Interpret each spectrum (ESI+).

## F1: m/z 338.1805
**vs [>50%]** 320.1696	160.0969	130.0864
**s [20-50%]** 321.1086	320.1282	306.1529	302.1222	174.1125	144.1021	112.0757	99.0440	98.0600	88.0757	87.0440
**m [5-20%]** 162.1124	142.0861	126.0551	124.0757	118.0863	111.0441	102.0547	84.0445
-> Ion C14H28NO8+, likely [M+H]+ of C14H27NO8; structure open. Confidence 0.86. RT 57 s.
Peak formulas, by exact mass: 84.0445 C4H6NO+ | 87.0440 C4H7O2+ | 88.0757 C4H10NO+ | 98.0600 C5H8NO+ | 99.0440 C5H7O2+ | 102.0547 C4H8NO2+ | 111.0441 C6H7O2+ | 112.0757 C6H10NO+ | 118.0863 C5H12NO2+ | 124.0757 C7H10NO+ | 126.0551 C6H8NO2+ | 130.0864 C6H12NO2+ | 142.0861 C7H12NO2+ | 144.1021 C7H14NO2+ | 160.0969 C7H14NO3+ | 162.1124 C7H16NO3+ | 174.1125 C8H16NO3+ | 320.1696 C14H26NO7+ (H2O lost)

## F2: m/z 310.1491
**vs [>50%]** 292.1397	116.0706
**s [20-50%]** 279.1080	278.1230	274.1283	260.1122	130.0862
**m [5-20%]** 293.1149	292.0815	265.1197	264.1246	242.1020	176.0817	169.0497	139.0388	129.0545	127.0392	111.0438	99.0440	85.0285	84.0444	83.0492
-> The ion is C12H24NO8+. Confidence 1.00. RT 56 s.
Peak formulas, by exact mass: 83.0492 C5H7O+ | 84.0444 C4H6NO+ | 85.0285 C4H5O2+ | 99.0440 C5H7O2+ | 111.0438 C6H7O2+ | 116.0706 C5H10NO2+ | 127.0392 C6H7O3+ | 129.0545 C6H9O3+ | 130.0862 C6H12NO2+ | 139.0388 C7H7O3+ | 169.0497 C8H9O4+ | 242.1020 C11H16NO5+ (CH8O3 lost) | 260.1122 C11H18NO6+ (CH6O2 lost) | 274.1283 C12H20NO6+ (2 H2O lost) | 278.1230 C11H20NO7+ (CH4O lost) | 279.1080 C11H19O8+ (CH5N lost) | 292.1397 C12H22NO7+ (H2O lost)

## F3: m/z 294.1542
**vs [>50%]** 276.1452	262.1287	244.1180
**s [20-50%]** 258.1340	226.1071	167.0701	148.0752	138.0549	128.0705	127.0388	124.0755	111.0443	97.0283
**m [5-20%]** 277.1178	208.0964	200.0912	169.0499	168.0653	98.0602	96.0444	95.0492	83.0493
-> Ion C12H24NO7+, likely [M+H]+ of C12H23NO7; structure open. Confidence 0.94. RT 57 s.
Peak formulas, by exact mass: 83.0493 C5H7O+ | 95.0492 C6H7O+ | 96.0444 C5H6NO+ | 97.0283 C5H5O2+ | 98.0602 C5H8NO+ | 111.0443 C6H7O2+ | 124.0755 C7H10NO+ | 127.0388 C6H7O3+ | 128.0705 C6H10NO2+ | 138.0549 C7H8NO2+ | 148.0752 C9H10NO+ | 167.0701 C9H11O3+ | 200.0912 C9H14NO4+ (C3H10O3 lost) | 208.0964 C11H14NO3+ (CH10O4 lost) | 226.1071 C11H16NO4+ (CH8O3 lost) | 244.1180 C11H18NO5+ (CH6O2 lost) | 258.1340 C12H20NO5+ (2 H2O lost) | 262.1287 C11H20NO6+ (CH4O lost) | 276.1452 C12H22NO6+ (H2O lost)

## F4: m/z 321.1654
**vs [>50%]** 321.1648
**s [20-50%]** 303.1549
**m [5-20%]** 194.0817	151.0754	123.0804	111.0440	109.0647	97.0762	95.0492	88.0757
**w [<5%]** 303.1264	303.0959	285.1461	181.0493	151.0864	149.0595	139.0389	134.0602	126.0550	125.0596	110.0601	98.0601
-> Best ion formula, uncertain: C13H25N2O7+. Confidence 0.84. RT 53 s.
Peak formulas, by exact mass: 88.0757 C4H10NO+ | 95.0492 C6H7O+ | 97.0762 C5H9N2+ | 98.0601 C5H8NO+ | 109.0647 C7H9O+ | 110.0601 C6H8NO+ | 111.0440 C6H7O2+ | 123.0804 C8H11O+ | 125.0596 C7H9O2+ | 126.0550 C6H8NO2+ | 134.0602 C8H8NO+ | 139.0389 C7H7O3+ | 149.0595 C9H9O2+ | 151.0754 C9H11O2+ | 151.0864 C8H11N2O+ | 194.0817 C10H12NO3+ | 303.1549 C13H23N2O6+ (H2O lost) | 321.1648 precursor

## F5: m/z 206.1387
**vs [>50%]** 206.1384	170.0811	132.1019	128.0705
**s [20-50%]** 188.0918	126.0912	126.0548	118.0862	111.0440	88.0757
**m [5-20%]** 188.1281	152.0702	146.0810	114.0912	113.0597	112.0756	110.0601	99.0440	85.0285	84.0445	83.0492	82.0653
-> The ion is C9H20NO4+. Confidence 1.00. RT 47 s.
Peak formulas, by exact mass: 82.0653 C5H8N+ | 83.0492 C5H7O+ | 84.0445 C4H6NO+ | 85.0285 C4H5O2+ | 88.0757 C4H10NO+ | 99.0440 C5H7O2+ | 110.0601 C6H8NO+ (C3H12O3 lost) | 111.0440 C6H7O2+ (C3H13NO2 lost) | 112.0756 C6H10NO+ (C3H10O3 lost) | 113.0597 C6H9O2+ (C3H11NO2 lost) | 114.0912 C6H12NO+ (C3H8O3 lost) | 118.0862 C5H12NO2+ (C4H8O2 lost) | 126.0548 C6H8NO2+ (C3H12O2 lost) | 126.0912 C7H12NO+ (C2H8O3 lost) | 128.0705 C6H10NO2+ (C3H10O2 lost) | 132.1019 C6H14NO2+ (C3H6O2 lost) | 146.0810 C6H12NO3+ (C3H8O lost) | 188.1281 C9H18NO3+ (H2O lost) | 206.1384 precursor

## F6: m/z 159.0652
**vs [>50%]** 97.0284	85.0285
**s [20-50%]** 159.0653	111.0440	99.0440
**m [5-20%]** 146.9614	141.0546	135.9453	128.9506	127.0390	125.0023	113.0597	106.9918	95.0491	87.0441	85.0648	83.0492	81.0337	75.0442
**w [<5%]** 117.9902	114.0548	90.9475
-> The ion is C7H11O4+. Confidence 1.00. RT 51 s.
Peak formulas, by exact mass: 75.0442 C3H7O2+ (C4H4O2 lost) | 81.0337 C5H5O+ (C2H6O3 lost) | 83.0492 C5H7O+ (C2H4O3 lost) | 85.0285 C4H5O2+ (C3H6O2 lost) | 85.0648 C5H9O+ (C2H2O3 lost) | 87.0441 C4H7O2+ (C3H4O2 lost) | 95.0491 C6H7O+ (CH2O2 + H2O lost) | 97.0284 C5H5O2+ (C2H6O2 lost) | 99.0440 C5H7O2+ (C2H4O2 lost) | 111.0440 C6H7O2+ (CH4O2 lost) | 113.0597 C6H9O2+ (CH2O2 lost) | 127.0390 C6H7O3+ (CH4O lost) | 141.0546 C7H9O3+ (H2O lost) | 159.0653 precursor

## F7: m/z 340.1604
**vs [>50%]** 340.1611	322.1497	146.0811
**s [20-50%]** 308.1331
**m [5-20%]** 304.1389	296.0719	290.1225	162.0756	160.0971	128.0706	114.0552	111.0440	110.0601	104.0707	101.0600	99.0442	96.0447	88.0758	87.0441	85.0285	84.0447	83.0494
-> The ion is C13H26NO9+. Confidence 0.99. RT 51 s.
Peak formulas, by exact mass: 83.0494 C5H7O+ | 84.0447 C4H6NO+ | 85.0285 C4H5O2+ | 87.0441 C4H7O2+ | 88.0758 C4H10NO+ | 96.0447 C5H6NO+ | 99.0442 C5H7O2+ | 101.0600 C5H9O2+ | 104.0707 C4H10NO2+ | 110.0601 C6H8NO+ | 111.0440 C6H7O2+ | 114.0552 C5H8NO2+ | 128.0706 C6H10NO2+ | 146.0811 C6H12NO3+ | 160.0971 C7H14NO3+ | 162.0756 C6H12NO4+ | 290.1225 C12H20NO7+ (CH6O2 lost) | 304.1389 C13H22NO7+ (2 H2O lost) | 308.1331 C12H22NO8+ (CH4O lost) | 322.1497 C13H24NO8+ (H2O lost) | 340.1611 precursor

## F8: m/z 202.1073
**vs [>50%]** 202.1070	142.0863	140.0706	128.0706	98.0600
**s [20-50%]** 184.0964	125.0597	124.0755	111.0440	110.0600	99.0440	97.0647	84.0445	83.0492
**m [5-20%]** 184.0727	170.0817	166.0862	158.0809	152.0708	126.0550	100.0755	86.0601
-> The ion is C9H16NO4+. Confidence 1.00. RT 54 s.
Peak formulas, by exact mass: 83.0492 C5H7O+ | 84.0445 C4H6NO+ | 86.0601 C4H8NO+ | 97.0647 C6H9O+ | 98.0600 C5H8NO+ | 99.0440 C5H7O2+ | 100.0755 C5H10NO+ | 110.0600 C6H8NO+ (C3H8O3 lost) | 111.0440 C6H7O2+ (C3H9NO2 lost) | 124.0755 C7H10NO+ (C2H6O3 lost) | 125.0597 C7H9O2+ (C2H7NO2 lost) | 126.0550 C6H8NO2+ (C3H8O2 lost) | 128.0706 C6H10NO2+ (C3H6O2 lost) | 140.0706 C7H10NO2+ (C2H6O2 lost) | 142.0863 C7H12NO2+ (C2H4O2 lost) | 152.0708 C8H10NO2+ (CH6O2 lost) | 158.0809 C7H12NO3+ (C2H4O lost) | 166.0862 C9H12NO2+ (2 H2O lost) | 170.0817 C8H12NO3+ (CH4O lost) | 184.0727 C9H12O4+• | 184.0964 C9H14NO3+ (H2O lost) | 202.1070 precursor

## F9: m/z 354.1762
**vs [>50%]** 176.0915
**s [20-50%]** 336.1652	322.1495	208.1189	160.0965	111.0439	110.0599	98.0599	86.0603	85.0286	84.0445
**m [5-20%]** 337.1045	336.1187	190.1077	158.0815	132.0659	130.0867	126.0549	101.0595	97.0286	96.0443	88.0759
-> The ion is C14H28NO9+. Likely class: Organooxygen compounds. Confidence 0.97. RT 53 s.
Peak formulas, by exact mass: 84.0445 C4H6NO+ | 85.0286 C4H5O2+ | 86.0603 C4H8NO+ | 88.0759 C4H10NO+ | 96.0443 C5H6NO+ | 97.0286 C5H5O2+ | 98.0599 C5H8NO+ | 101.0595 C5H9O2+ | 110.0599 C6H8NO+ | 111.0439 C6H7O2+ | 126.0549 C6H8NO2+ | 130.0867 C6H12NO2+ | 132.0659 C5H10NO3+ | 158.0815 C7H12NO3+ | 160.0965 C7H14NO3+ | 176.0915 C7H14NO4+ | 190.1077 C8H16NO4+ | 208.1189 C8H18NO5+ | 322.1495 C13H24NO8+ (CH4O lost) | 336.1652 C14H26NO8+ (H2O lost)

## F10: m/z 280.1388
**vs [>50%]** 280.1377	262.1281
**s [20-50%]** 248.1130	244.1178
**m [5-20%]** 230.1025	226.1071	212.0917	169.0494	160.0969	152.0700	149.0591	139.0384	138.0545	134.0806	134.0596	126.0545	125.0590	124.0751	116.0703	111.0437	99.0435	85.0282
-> Ion C11H22NO7+, likely [M+H]+ of C11H21NO7; structure open. Confidence 0.86. RT 50 s.
Peak formulas, by exact mass: 85.0282 C4H5O2+ | 99.0435 C5H7O2+ | 111.0437 C6H7O2+ | 116.0703 C5H10NO2+ | 124.0751 C7H10NO+ | 125.0590 C7H9O2+ | 126.0545 C6H8NO2+ | 134.0596 C8H8NO+ | 134.0806 C5H12NO3+ | 138.0545 C7H8NO2+ | 139.0384 C7H7O3+ | 149.0591 C9H9O2+ | 152.0700 C8H10NO2+ | 160.0969 C7H14NO3+ | 169.0494 C8H9O4+ | 212.0917 C10H14NO4+ (CH8O3 lost) | 226.1071 C11H16NO4+ (3 H2O lost) | 230.1025 C10H16NO5+ (CH6O2 lost) | 244.1178 C11H18NO5+ (2 H2O lost) | 248.1130 C10H18NO6+ (CH4O lost) | 262.1281 C11H20NO6+ (H2O lost) | 280.1377 precursor

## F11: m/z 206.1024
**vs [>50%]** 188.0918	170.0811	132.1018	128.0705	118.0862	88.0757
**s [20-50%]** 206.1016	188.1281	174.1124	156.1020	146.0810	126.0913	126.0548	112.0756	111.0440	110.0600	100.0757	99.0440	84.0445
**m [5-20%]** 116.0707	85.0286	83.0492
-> Ion C8H16NO5+, likely [M+H]+ of C8H15NO5; structure open. Confidence 0.92. RT 50 s.
Peak formulas, by exact mass: 83.0492 C5H7O+ | 84.0445 C4H6NO+ | 85.0286 C4H5O2+ | 88.0757 C4H10NO+ | 99.0440 C5H7O2+ | 100.0757 C5H10NO+ | 110.0600 C6H8NO+ (C2H8O4 lost) | 111.0440 C6H7O2+ (C2H9NO3 lost) | 112.0756 C6H10NO+ (C2H6O4 lost) | 116.0707 C5H10NO2+ (C3H6O3 lost) | 118.0862 C5H12NO2+ (C3H4O3 lost) | 126.0548 C6H8NO2+ (C2H8O3 lost) | 126.0913 C7H12NO+ (CH4O4 lost) | 128.0705 C6H10NO2+ (C2H6O3 lost) | 132.1018 C6H14NO2+ (C2H2O3 lost) | 146.0810 C6H12NO3+ (C2H4O2 lost) | 170.0811 C8H12NO3+ (2 H2O lost) | 188.0918 C8H14NO4+ (H2O lost) | 206.1016 precursor

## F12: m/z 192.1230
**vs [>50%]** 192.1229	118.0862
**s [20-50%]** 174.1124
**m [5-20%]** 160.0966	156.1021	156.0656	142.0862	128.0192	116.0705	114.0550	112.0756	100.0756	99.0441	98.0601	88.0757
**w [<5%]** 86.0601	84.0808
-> Ion C8H18NO4+, likely [M+H]+ of C8H17NO4; structure open. Confidence 0.92. RT 43 s.
Peak formulas, by exact mass: 84.0808 C5H10N+ | 86.0601 C4H8NO+ | 88.0757 C4H10NO+ | 98.0601 C5H8NO+ (C3H10O3 lost) | 99.0441 C5H7O2+ (C3H11NO2 lost) | 100.0756 C5H10NO+ (C3H8O3 lost) | 112.0756 C6H10NO+ (C2H8O3 lost) | 114.0550 C5H8NO2+ (C3H10O2 lost) | 116.0705 C5H10NO2+ (C3H8O2 lost) | 118.0862 C5H12NO2+ (C3H6O2 lost) | 142.0862 C7H12NO2+ (CH6O2 lost) | 156.1021 C8H14NO2+ (2 H2O lost) | 160.0966 C7H14NO3+ (CH4O lost) | 174.1124 C8H16NO3+ (H2O lost) | 192.1229 precursor

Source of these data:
Source given for the study: environmental samples
Mass spectrometer: Q Exactive
This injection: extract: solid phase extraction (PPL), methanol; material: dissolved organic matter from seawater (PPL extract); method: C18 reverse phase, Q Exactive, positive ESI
Project: Lab ETNP 2017 and 2018
